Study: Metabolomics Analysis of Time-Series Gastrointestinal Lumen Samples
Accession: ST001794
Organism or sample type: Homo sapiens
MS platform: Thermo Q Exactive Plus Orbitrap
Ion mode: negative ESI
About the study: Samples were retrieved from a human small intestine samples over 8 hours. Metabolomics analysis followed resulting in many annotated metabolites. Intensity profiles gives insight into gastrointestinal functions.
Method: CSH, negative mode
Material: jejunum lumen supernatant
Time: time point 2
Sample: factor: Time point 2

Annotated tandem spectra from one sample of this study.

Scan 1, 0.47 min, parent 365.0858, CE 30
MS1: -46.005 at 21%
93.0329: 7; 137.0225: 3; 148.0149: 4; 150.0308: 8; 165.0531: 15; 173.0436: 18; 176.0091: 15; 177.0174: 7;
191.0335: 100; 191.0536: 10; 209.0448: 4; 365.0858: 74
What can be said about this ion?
Composition C17H17O9-; not identified further. Class: Cinnamic acids and derivatives.
Peak assignments: 365.0858 precursor | 191.0536 C7H11O6- | 191.0335 C10H7O4- | 177.0174 C9H5O4- | 173.0436 C7H9O5- | 93.0329 C6H5O-

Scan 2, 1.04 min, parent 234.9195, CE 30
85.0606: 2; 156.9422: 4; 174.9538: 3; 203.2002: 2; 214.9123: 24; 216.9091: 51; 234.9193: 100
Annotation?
Unassigned.

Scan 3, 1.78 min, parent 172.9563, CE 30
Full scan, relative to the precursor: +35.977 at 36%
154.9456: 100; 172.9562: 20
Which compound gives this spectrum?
Composition C7H3Cl2O-; not identified further. May be an in-source fragment.

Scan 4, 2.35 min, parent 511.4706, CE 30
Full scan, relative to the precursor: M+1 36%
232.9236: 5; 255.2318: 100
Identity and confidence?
Composition C32H63O4-; not identified further.
Peak assignments: 255.2318 C16H31O2-

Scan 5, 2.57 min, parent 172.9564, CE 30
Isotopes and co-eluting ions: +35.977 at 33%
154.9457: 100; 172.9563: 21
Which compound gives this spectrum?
Composition C7H3Cl2O-; not identified further. May be an in-source fragment.

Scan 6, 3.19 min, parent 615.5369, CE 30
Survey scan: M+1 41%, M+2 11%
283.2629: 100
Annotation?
Composition C40H71O4-; not identified further.
Peak assignments: 283.2629 C18H35O2-

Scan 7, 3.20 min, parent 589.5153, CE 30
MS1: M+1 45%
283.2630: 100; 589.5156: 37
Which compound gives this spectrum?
Composition C36H70NaO4-; not identified further. Another ion of the same compound would help confirm this.
Peak assignments: 589.5156 precursor | 283.2630 C18H35O2-
